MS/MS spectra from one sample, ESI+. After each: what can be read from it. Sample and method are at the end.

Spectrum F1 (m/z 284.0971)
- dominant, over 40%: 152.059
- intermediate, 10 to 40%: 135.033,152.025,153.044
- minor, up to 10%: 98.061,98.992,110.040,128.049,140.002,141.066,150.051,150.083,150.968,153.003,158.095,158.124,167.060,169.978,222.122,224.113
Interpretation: Ion C10H14N5O5+, likely [M+H]+ of C10H13N5O5; structure open. Likely class: Purine nucleosides. Confidence 0.97. Retention 26 s.
Possible structures for C10H13N5O5 [M+H]+ (probability): Guanosine, Nc1nc2c(ncn2C2OC(CO)C(O)C2O)c(=O)[nH]1: 0.42; none of these: 0.58

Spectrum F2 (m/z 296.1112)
- dominant, over 40%: 147.082 [C10H11O+],175.077 [C11H11O2+]
- intermediate, 10 to 40%: 119.089,176.080,203.072 [C12H11O3+ (C2H7NO3 lost)],204.105
- minor, up to 10%: 117.075,120.093,131.053,132.054,138.069,143.095,148.085,150.092,161.071,165.099,176.104,177.092,179.112,193.087,204.075,205.086,221.086,232.098 [C13H14NO3+ (CH2O2 + H2O lost)],238.016,249.045,250.112,294.096
Interpretation: Composition C14H18NO6+; not identified further. Likely class: Carboxylic acids and derivatives. Confidence 0.99. Retention 143 s.

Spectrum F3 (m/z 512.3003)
- dominant, over 40%: 126.026,149.137,159.117 [C12H15+],161.135 [C9H21S+],173.136 [C10H21S+],175.150 [C13H19+],189.165 [C14H21+],201.166 [C15H21+],208.064 [C7H14NO4S+],213.165 [C16H21+],215.182 [C16H23+],220.065 [C8H14NO4S+],227.181 [C17H23+],255.212 [C19H27+],323.271,351.266,399.324,476.278
- intermediate, 10 to 40%: 133.105 [C7H17S+],145.104 [C8H17S+],147.119 [C11H15+],187.146,203.180 [C15H23+],253.195 [C19H25+],254.202,333.257 [C25H33+],352.266,462.264
Interpretation: Composition C27H46NO6S+; not identified further. Likely class: Steroids and steroid derivatives. Confidence 0.98. Retention 283 s.

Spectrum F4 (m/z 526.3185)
- dominant, over 40%: 126.025,201.167,234.079,236.094 [C12H14NO4+],255.210 [C19H27+],365.282 [C26H37O+],490.299 [C28H44NO4S+ (2 H2O lost)]
- intermediate, 10 to 40%: 107.091,133.103 [C10H13+],145.104 [C8H17S+],147.117 [C11H15+],159.118 [C12H15+],175.151 [C10H23S+],177.128 [C12H17O+],178.054 [C6H12NO3S+],187.150 [C14H19+],199.146,203.180 [C15H23+],213.166 [C16H21+],215.182,227.176,253.199 [C16H29S+],256.215,302.140,309.255,337.290 [C25H37+],491.292,492.311
Interpretation: Composition C28H48NO6S+; not identified further. Likely class: Steroids and steroid derivatives. Confidence 0.99. Retention 303 s.

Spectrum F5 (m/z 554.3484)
- dominant, over 40%: 201.165 [C15H21+],215.180 [C16H23+],255.212 [C19H27+],262.112 [C11H20NO4S+],283.243 [C21H31+],337.286,393.314 [C28H41O+],518.331 [C30H48NO4S+ (2 H2O lost)]
- intermediate, 10 to 40%: 109.103 [C8H13+],126.026,135.119,145.104,147.119,159.118 [C12H15+],161.134 [C12H17+],173.135 [C10H21S+],175.150 [C13H19+],187.151 [C11H23S+],189.165 [C14H21+],203.178,213.163,227.183 [C14H27S+],241.195 [C18H25+],257.227 [C19H29+],264.123 [C14H18NO4+],297.258 [C22H33+],365.319 [C27H41+],519.334
Interpretation: Composition C30H52NO6S+; not identified further. Likely class: Steroids and steroid derivatives. Confidence 0.96. Retention 326 s.

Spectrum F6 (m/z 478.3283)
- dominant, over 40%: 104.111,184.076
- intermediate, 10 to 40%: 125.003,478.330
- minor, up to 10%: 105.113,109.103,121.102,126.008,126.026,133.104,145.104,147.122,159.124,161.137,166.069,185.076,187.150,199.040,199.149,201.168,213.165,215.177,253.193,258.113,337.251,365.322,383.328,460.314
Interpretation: Composition C24H49NO6P+; not identified further. Likely class: Glycerophospholipids. Confidence 1.00. Retention 336 s.

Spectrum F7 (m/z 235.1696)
- dominant, over 40%: 179.108 [C11H15O2+ (*c1cc(C=O)cc(C(C)(C)C)c1O)],235.169 [precursor]
- minor, up to 10%: 95.054,107.053,123.047,135.038,163.077 [C10H11O2+ (C5H12 lost)],166.073,180.113,181.117,191.143,194.117,219.137 [C14H19O2+ (CH4 lost)]
Interpretation: C15H22O2, seen as [M+H]+; assigned to 3,5-Ditert-butyl-4-hydroxybenzaldehyde, CC(C)(C)c1cc(C=O)cc(C(C)(C)C)c1O. Confidence 0.91. Retention 361 s.
Possible structures for C15H22O2 [M+H]+ (probability): 3,5-Ditert-butyl-4-hydroxybenzaldehyde, CC(C)(C)c1cc(C=O)cc(C(C)(C)C)c1O: 0.91; 3,5-Di-tert-butylsalicylaldehyde, CC(C)(C)c1cc(C=O)c(O)c(C(C)(C)C)c1: 0.05; none of these: 0.04

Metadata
Source given for the study: animalia
Acquired on: maXis
Preparation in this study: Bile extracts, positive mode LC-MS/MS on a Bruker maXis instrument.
Method: positive mode LC-MS/MS, maXis
Material: bile
Title: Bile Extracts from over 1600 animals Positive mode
